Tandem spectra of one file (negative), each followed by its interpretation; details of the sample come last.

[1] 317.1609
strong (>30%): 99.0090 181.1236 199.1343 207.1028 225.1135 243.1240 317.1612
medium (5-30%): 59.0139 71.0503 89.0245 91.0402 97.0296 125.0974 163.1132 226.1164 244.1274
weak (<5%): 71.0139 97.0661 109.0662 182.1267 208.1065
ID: Ion formula C15H25O7-; adduct and structure open. Energy setting: 27.5.
Assigned peaks: 59.0139 = C2H3O2-; 71.0503 = C4H7O-; 89.0245 = C3H5O3-; 91.0402 = C3H7O3-; 97.0296 = C5H5O2-; 99.0090 = C4H3O3-; 125.0974 = C8H13O-; 163.1132 = C11H15O-; 181.1236 = C11H17O2-; 199.1343 = C11H19O3-; 207.1028 = C12H15O3-; 225.1135 = C12H17O4- (loss of C3H8O3); 243.1240 = C12H19O5- (loss of C3H6O2); 317.1612 = C15H25O7- precursor

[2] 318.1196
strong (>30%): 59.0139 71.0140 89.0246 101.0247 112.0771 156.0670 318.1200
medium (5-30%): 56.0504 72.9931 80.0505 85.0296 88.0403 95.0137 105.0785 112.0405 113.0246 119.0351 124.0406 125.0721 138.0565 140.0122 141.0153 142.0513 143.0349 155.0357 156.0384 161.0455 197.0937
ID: Ion formula C13H20NO8-; adduct and structure open. Energy setting: 27.5.
Assigned peaks: 56.0504 = C3H6N-; 59.0139 = C2H3O2-; 71.0140 = C3H3O2-; 72.9931 = C2HO3-; 80.0505 = C5H6N-; 85.0296 = C4H5O2-; 88.0403 = C3H6NO2-; 89.0246 = C3H5O3-; 95.0137 = C5H3O2-; 101.0247 = C4H5O3-; 112.0405 = C5H6NO2-; 112.0771 = C6H10NO-; 113.0246 = C5H5O3-; 119.0351 = C4H7O4-; 124.0406 = C6H6NO2-; 138.0565 = C7H8NO2-; 140.0122 = C6H4O4-•; 142.0513 = C6H8NO3-; 143.0349 = C6H7O4-; 155.0357 = C7H7O4-; 156.0670 = C7H10NO3-; 161.0455 = C6H9O5-; 318.1200 = C13H20NO8- precursor

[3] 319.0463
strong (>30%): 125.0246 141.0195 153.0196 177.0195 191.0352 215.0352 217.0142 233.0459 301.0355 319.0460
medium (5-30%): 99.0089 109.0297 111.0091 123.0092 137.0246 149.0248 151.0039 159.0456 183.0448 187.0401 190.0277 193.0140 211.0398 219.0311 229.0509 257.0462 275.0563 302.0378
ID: Likely formula C15H12O8 ([M-H]-, ion C15H11O8-). Energy setting: 27.5.
Assigned peaks: 99.0089 = C4H3O3-; 109.0297 = C6H5O2-; 111.0091 = C5H3O3-; 125.0246 = C6H5O3-; 137.0246 = C7H5O3-; 141.0195 = C6H5O4-; 149.0248 = C8H5O3-; 153.0196 = C7H5O4-; 159.0456 = C10H7O2-; 177.0195 = C9H5O4-; 183.0448 = C12H7O2-; 187.0401 = C11H7O3-; 190.0277 = C10H6O4-•; 191.0352 = C10H7O4-; 193.0140 = C9H5O5-; 211.0398 = C13H7O3-; 215.0352 = C12H7O4-; 219.0311 = C11H7O5-; 229.0509 = C13H9O4- (loss of C2H2O4); 233.0459 = C12H9O5- (loss of C3H2O3); 257.0462 = C14H9O5- (loss of CH2O3); 275.0563 = C14H11O6- (loss of CO2); 301.0355 = C15H9O7- (loss of H2O); 319.0460 = C15H11O8- precursor

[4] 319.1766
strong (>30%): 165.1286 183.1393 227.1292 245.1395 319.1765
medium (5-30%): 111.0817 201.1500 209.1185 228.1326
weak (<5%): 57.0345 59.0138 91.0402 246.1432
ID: Ion formula C15H27O7-; adduct and structure open. Energy setting: 27.5.
Assigned peaks: 59.0138 = C2H3O2-; 111.0817 = C7H11O-; 165.1286 = C11H17O-; 183.1393 = C11H19O2-; 201.1500 = C11H21O3-; 209.1185 = C12H17O3-; 227.1292 = C12H19O4- (loss of C3H8O3); 245.1395 = C12H21O5- (loss of C3H6O2); 319.1765 = C15H27O7- precursor

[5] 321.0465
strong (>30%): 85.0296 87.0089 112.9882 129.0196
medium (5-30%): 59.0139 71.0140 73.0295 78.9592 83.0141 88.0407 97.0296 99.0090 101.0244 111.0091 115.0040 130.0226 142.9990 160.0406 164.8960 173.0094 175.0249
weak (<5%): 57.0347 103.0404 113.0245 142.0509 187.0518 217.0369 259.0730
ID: C11H13O11- fits the precursor and fragments; [M-H]- of C11H14O11. Structure not assigned. Energy setting: 27.5.
Assigned peaks: 57.0347 = C3H5O-; 59.0139 = C2H3O2-; 71.0140 = C3H3O2-; 73.0295 = C3H5O2-; 83.0141 = C4H3O2-; 85.0296 = C4H5O2-; 87.0089 = C3H3O3-; 97.0296 = C5H5O2-; 99.0090 = C4H3O3-; 101.0244 = C4H5O3-; 103.0404 = C4H7O3-; 111.0091 = C5H3O3-; 112.9882 = C4HO4-; 113.0245 = C5H5O3-; 115.0040 = C4H3O4-; 129.0196 = C5H5O4-; 142.9990 = C5H3O5-; 173.0094 = C6H5O6-; 175.0249 = C6H7O6-

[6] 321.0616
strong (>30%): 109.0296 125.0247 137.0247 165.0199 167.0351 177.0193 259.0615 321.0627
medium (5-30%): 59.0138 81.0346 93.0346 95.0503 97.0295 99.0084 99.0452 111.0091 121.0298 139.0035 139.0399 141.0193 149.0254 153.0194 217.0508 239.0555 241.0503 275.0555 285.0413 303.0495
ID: Ion formula C15H13O8-; adduct and structure open. Energy setting: 27.5.
Assigned peaks: 59.0138 = C2H3O2-; 81.0346 = C5H5O-; 93.0346 = C6H5O-; 95.0503 = C6H7O-; 97.0295 = C5H5O2-; 99.0084 = C4H3O3-; 99.0452 = C5H7O2-; 109.0296 = C6H5O2-; 111.0091 = C5H3O3-; 121.0298 = C7H5O2-; 125.0247 = C6H5O3-; 137.0247 = C7H5O3-; 139.0399 = C7H7O3-; 141.0193 = C6H5O4-; 149.0254 = C8H5O3-; 153.0194 = C7H5O4-; 165.0199 = C8H5O4-; 167.0351 = C8H7O4-; 177.0193 = C9H5O4-; 217.0508 = C12H9O4-; 241.0503 = C14H9O4- (loss of CH4O4); 259.0615 = C14H11O5- (loss of CH2O3); 285.0413 = C15H9O6- (loss of 2 H2O); 321.0627 = C15H13O8- precursor

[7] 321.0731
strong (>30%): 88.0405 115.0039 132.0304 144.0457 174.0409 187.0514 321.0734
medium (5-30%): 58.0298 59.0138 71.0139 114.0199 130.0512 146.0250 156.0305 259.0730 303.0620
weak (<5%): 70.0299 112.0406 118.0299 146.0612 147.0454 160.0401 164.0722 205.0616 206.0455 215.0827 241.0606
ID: Likely formula C14H14N2O7 ([M-H]-, ion C14H13N2O7-). Energy setting: 27.5.
Assigned peaks: 58.0298 = C2H4NO-; 59.0138 = C2H3O2-; 70.0299 = C3H4NO-; 71.0139 = C3H3O2-; 88.0405 = C3H6NO2-; 112.0406 = C5H6NO2-; 114.0199 = C4H4NO3-; 115.0039 = C4H3O4-; 118.0299 = C7H4NO-; 130.0512 = C5H8NO3-; 132.0304 = C4H6NO4-; 144.0457 = C9H6NO-; 147.0454 = C9H7O2-; 156.0305 = C6H6NO4-; 174.0409 = C6H8NO5-; 187.0514 = C10H7N2O2-; 205.0616 = C10H9N2O3-; 206.0455 = C10H8NO4-; 259.0730 = C13H11N2O4- (loss of CH2O3); 303.0620 = C14H11N2O6- (loss of H2O); 321.0734 = C14H13N2O7- precursor
Ranked candidates for C14H14N2O7 [M-H]-: 0.45 O=C(O)CC(NC(=O)CC1(O)C(=O)Nc2ccccc21)C(=O)O; 0.55 not listed

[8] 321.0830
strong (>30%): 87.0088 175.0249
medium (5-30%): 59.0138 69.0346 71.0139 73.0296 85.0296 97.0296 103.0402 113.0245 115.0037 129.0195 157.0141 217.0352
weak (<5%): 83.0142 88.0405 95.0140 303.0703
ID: Likely formula C12H18O10 ([M-H]-, ion C12H17O10-). Energy setting: 27.5.
Assigned peaks: 59.0138 = C2H3O2-; 69.0346 = C4H5O-; 71.0139 = C3H3O2-; 73.0296 = C3H5O2-; 85.0296 = C4H5O2-; 87.0088 = C3H3O3-; 95.0140 = C5H3O2-; 97.0296 = C5H5O2-; 103.0402 = C4H7O3-; 113.0245 = C5H5O3-; 115.0037 = C4H3O4-; 129.0195 = C5H5O4-; 157.0141 = C6H5O5-; 175.0249 = C6H7O6-; 217.0352 = C8H9O7-
Ranked candidates for C12H18O10 [M-H]-: 0.18 Lepidimoic acid, CC1OC(O)C(OC2OC(C(=O)O)=CC(O)C2O)C(O)C1O; 0.06 CC(O)C(O)C(O)C(C=O)OC1OC(C(=O)O)=CC(O)C1O; 0.06 CC(O)C1OC(O)C(OC2OC(C(=O)O)=CC(O)C2O)C1O; 0.03 O=C1OC(C(O)CO)C(O)=C1OC1OC(CO)C(O)CC1O; 0.67 not listed

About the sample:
Study organism: Rhynchosia volubilis
Mass spectrometer: Q Exactive
Data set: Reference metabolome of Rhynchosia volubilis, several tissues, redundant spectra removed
